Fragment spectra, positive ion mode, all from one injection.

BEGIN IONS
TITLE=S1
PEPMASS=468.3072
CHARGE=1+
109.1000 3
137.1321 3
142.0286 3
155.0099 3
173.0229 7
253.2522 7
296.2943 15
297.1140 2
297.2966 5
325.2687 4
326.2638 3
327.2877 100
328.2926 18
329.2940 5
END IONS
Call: LPE 17:0, C22H46NO7P, [M+H]+; lysophosphatidylethanolamine by its class-specific fragments. Retention time: 6.8 min.
Peak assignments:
- 253.2522 = C17H33O+
- 296.2943 = C19H38NO+
- 327.2877 = C20H39O3+

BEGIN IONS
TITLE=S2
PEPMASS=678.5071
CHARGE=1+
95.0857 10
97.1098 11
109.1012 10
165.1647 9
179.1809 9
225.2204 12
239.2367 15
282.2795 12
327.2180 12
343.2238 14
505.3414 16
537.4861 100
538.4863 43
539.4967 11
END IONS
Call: phosphatidylethanolamine; PE 31:0; C36H72NO8P; [M+H]+. Retention time: 7.8 min.
Peak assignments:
- 95.0857 = C7H11+
- 109.1012 = C8H13+
- 165.1647 = C12H21+
- 179.1809 = C13H23+
- 225.2204 = C15H29O+
- 239.2367 = C16H31O+
- 282.2795 = C18H36NO+
- 327.2180 = C18H31O5+
- 537.4861 = C34H65O4+
- 538.4863 = C33H64NO4+

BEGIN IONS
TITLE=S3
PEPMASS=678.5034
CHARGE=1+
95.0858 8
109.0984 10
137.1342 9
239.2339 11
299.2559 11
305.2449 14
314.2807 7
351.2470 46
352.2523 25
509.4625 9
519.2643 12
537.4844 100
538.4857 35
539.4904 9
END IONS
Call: Fragments are those of a phosphatidylethanolamine. Mass fits PE 31:0, C36H72NO8P, as [M+H]+. Retention time: 8.1 min.
Peak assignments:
- 95.0858 = C7H11+
- 137.1342 = C10H17+
- 299.2559 = C18H35O3+
- 305.2449 = C20H33O2+
- 509.4625 = C32H61O4+
- 537.4844 = C34H65O4+

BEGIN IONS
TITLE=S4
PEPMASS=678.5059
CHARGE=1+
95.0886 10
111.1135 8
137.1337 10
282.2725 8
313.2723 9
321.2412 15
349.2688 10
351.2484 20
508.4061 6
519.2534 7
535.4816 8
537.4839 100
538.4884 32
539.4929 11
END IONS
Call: phosphatidylethanolamine; PE 31:0; C36H72NO8P; [M+H]+. Retention time: 8.2 min.
Peak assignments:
- 137.1337 = C10H17+
- 313.2723 = C19H37O3+
- 321.2412 = C20H33O3+
- 535.4816 = C31H68O4P+

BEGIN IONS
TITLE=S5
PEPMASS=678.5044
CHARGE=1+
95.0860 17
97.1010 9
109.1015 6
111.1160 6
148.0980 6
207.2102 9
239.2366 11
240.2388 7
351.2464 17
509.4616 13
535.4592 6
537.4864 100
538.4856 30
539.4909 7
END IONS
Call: Level 3: PE 31:0 | C36H72NO8P | [M+H]+. Retention time: 8.3 min.
Peak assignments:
- 95.0860 = C7H11+
- 97.1010 = C7H13+
- 109.1015 = C8H13+
- 111.1160 = C8H15+
- 148.0980 = C6H14NO3+
- 207.2102 = C15H27+
- 239.2366 = C16H31O+
- 509.4616 = C32H61O4+
- 537.4864 = C34H65O4+
- 538.4856 = C33H64NO4+

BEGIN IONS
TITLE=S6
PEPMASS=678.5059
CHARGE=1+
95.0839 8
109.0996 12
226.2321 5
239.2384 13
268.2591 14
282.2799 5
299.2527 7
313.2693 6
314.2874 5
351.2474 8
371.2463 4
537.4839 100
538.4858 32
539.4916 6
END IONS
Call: [M+H]+ of PE 31:0, C36H72NO8P (rule-based lipid annotation). Retention time: 8.3 min.
Peak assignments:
- 95.0839 = C7H11+
- 109.0996 = C8H13+
- 239.2384 = C16H31O+
- 282.2799 = C18H36NO+
- 314.2874 = C22H36N+

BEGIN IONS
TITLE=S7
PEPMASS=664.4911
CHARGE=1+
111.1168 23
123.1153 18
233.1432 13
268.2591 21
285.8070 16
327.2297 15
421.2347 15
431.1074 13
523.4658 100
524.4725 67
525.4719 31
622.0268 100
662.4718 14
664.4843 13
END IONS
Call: PE 30:0, C35H70NO8P, [M+H]+; phosphatidylethanolamine by its class-specific fragments. Retention time: 8.4 min.
Peak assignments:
- 111.1168 = C8H15+
- 123.1153 = C9H15+
- 421.2347 = C20H38O7P+
- 664.4843 = precursor

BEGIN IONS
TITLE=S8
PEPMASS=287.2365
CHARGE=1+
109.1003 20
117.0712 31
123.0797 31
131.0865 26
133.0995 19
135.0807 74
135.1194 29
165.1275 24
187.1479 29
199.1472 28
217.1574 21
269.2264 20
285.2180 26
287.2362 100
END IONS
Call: Composition C20H31O+; not identified further. Estimated probability 1.00. Retention time: 8.4 min.
Peak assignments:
- 109.1003 = C8H13+
- 117.0712 = C9H9+
- 123.0797 = C8H11O+
- 131.0865 = C10H11+
- 133.0995 = C10H13+
- 135.0807 = C9H11O+
- 165.1275 = C11H17O+
- 187.1479 = C14H19+
- 199.1472 = C15H19+ (C5H12O lost)
- 217.1574 = C15H21O+ (C5H10 lost)
- 269.2264 = C20H29+ (H2O lost)
- 287.2362 = precursor

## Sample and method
Source given for the study: environmental samples
Mass spectrometer: maXis
Preparation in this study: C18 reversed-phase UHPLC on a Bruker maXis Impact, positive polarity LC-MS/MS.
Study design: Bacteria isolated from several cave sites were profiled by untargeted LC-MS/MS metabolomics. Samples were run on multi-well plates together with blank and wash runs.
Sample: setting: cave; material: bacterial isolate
Project: Cave Bacteria Metabolic Profiling
Accession: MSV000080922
